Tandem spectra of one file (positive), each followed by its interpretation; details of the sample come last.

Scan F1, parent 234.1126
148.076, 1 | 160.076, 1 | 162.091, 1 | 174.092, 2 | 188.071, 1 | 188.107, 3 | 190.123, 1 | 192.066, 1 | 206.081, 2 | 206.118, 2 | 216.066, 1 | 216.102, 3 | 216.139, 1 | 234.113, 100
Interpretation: The ion is C13H16NO3+. Estimated probability 1.00. Retention time: 142 s.
Fragment ions: 148.076 = C9H10NO+ (loss of C4H6O2); 160.076 = C10H10NO+ (loss of C3H6O2); 162.091 = C10H12NO+ (loss of C3H4O2); 174.092 = C11H12NO+ (loss of C2H4O2); 188.071 = C11H10NO2+ (loss of C2H6O); 188.107 = C12H14NO+ (loss of CH2O2); 190.123 = C12H16NO+ (loss of CO2); 192.066 = C10H10NO3+ (loss of C3H6); 206.081 = C11H12NO3+ (loss of C2H4); 206.118 = C12H16NO2+ (loss of CO); 216.102 = C13H14NO2+ (loss of H2O); 234.113 = precursor

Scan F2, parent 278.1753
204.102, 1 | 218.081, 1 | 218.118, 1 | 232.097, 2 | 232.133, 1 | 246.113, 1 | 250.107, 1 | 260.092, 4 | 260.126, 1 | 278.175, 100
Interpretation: Not annotated. Retention time: 150 s.

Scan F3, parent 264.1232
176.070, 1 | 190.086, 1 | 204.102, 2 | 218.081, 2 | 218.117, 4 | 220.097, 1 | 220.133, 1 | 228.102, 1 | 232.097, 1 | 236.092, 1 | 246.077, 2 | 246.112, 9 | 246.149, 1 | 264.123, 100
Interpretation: The ion is C14H18NO4+. Estimated probability 1.00. Retention time: 137 s.
Fragment ions: 176.070 = C10H10NO2+ (loss of C4H8O2); 190.086 = C11H12NO2+ (loss of C3H6O2); 204.102 = C12H14NO2+ (loss of C2H4O2); 218.081 = C12H12NO3+ (loss of C2H6O); 218.117 = C13H16NO2+ (loss of CH2O2); 220.097 = C12H14NO3+ (loss of C2H4O); 220.133 = C13H18NO2+ (loss of CO2); 228.102 = C14H14NO2+ (loss of 2 H2O); 232.097 = C13H14NO3+ (loss of CH4O); 236.092 = C12H14NO4+ (loss of C2H4); 246.112 = C14H16NO3+ (loss of H2O); 264.123 = precursor

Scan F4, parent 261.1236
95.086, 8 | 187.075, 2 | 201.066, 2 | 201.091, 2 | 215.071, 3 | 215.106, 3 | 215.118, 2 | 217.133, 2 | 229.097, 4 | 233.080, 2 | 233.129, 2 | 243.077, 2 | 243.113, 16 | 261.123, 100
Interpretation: The ion is C14H17N2O3+. Estimated probability 0.99. Retention time: 174 s.
Fragment ions: 95.086 = C7H11+ (loss of C7H6N2O3); 187.075 = C12H11O2+ (loss of C2H6N2O); 201.066 = C11H9N2O2+ (loss of C3H8O); 201.091 = C13H13O2+ (loss of CH4N2O); 215.071 = C13H11O3+ (loss of CH6N2); 215.118 = C13H15N2O+ (loss of CH2O2); 217.133 = C13H17N2O+ (loss of CO2); 229.097 = C13H13N2O2+ (loss of CH4O); 233.129 = C13H17N2O2+ (loss of CO); 243.113 = C14H15N2O2+ (loss of H2O); 261.123 = precursor

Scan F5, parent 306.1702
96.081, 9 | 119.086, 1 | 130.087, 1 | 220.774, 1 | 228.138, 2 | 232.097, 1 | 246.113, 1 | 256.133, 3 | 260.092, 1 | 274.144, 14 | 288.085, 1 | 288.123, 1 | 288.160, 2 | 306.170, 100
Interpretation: Ion C17H24NO4+, likely [M+H]+ of C17H23NO4; structure open. Estimated probability 0.78. Retention time: 158 s.
Fragment ions: 96.081 = C6H10N+; 119.086 = C9H11+ (loss of C8H13NO4); 130.087 = C6H12NO2+ (loss of C11H12O2); 228.138 = C15H18NO+ (loss of C2H6O3); 232.097 = C13H14NO3+ (loss of C4H10O); 246.113 = C14H16NO3+ (loss of C3H8O); 256.133 = C16H18NO2+ (loss of CH6O2); 274.144 = C16H20NO3+ (loss of CH4O); 288.160 = C17H22NO3+ (loss of H2O); 306.170 = precursor
Candidates for C17H23NO4 [M+H]+, with the chance of each: COC1CC=C2CCN3CCCC4(O)COC(=O)C=C4C23C1, p=0.19; not listed, p=0.81

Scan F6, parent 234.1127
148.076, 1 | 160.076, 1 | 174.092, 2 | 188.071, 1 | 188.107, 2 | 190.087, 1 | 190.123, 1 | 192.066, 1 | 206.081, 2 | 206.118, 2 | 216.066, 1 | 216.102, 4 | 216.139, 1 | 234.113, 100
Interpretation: The ion is C13H16NO3+. Estimated probability 1.00. Retention time: 167 s.
Fragment ions: 148.076 = C9H10NO+ (loss of C4H6O2); 160.076 = C10H10NO+ (loss of C3H6O2); 174.092 = C11H12NO+ (loss of C2H4O2); 188.071 = C11H10NO2+ (loss of C2H6O); 188.107 = C12H14NO+ (loss of CH2O2); 190.087 = C11H12NO2+ (loss of C2H4O); 190.123 = C12H16NO+ (loss of CO2); 192.066 = C10H10NO3+ (loss of C3H6); 206.081 = C11H12NO3+ (loss of C2H4); 206.118 = C12H16NO2+ (loss of CO); 216.102 = C13H14NO2+ (loss of H2O); 234.113 = precursor

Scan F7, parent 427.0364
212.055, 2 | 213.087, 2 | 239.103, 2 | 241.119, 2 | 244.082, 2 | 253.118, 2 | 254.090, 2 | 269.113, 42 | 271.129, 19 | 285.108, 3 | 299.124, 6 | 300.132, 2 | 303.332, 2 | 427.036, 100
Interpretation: Unknown. Retention time: 157 s.

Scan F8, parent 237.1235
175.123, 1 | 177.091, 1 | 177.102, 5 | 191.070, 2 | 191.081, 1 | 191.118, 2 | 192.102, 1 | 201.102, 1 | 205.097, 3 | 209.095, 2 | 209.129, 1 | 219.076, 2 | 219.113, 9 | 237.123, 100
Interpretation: The ion is C12H17N2O3+. Estimated probability 1.00. Retention time: 160 s.
Fragment ions: 175.123 = C11H15N2+ (loss of CH2O3); 177.091 = C11H13O2+ (loss of CH4N2O); 177.102 = C10H13N2O+ (loss of C2H4O2); 191.070 = C11H11O3+ (loss of CH6N2); 191.081 = C10H11N2O2+ (loss of C2H6O); 191.118 = C11H15N2O+ (loss of CH2O2); 192.102 = C11H14NO2+ (loss of CH3NO); 201.102 = C12H13N2O+ (loss of 2 H2O); 205.097 = C11H13N2O2+ (loss of CH4O); 209.129 = C11H17N2O2+ (loss of CO); 219.113 = C12H15N2O2+ (loss of H2O); 237.123 = precursor

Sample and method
Listed for the study as a whole: Synechococcus, environmental samples
Instrument: Orbitrap QExactive HF
Preparation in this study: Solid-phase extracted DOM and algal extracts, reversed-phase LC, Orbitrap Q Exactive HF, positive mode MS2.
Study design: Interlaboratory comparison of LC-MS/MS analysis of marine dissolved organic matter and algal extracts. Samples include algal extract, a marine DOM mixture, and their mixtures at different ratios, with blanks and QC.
Material: mixture of algal extract and marine DOM
Project: DOM Interlab-LCMS 2021 - lab15
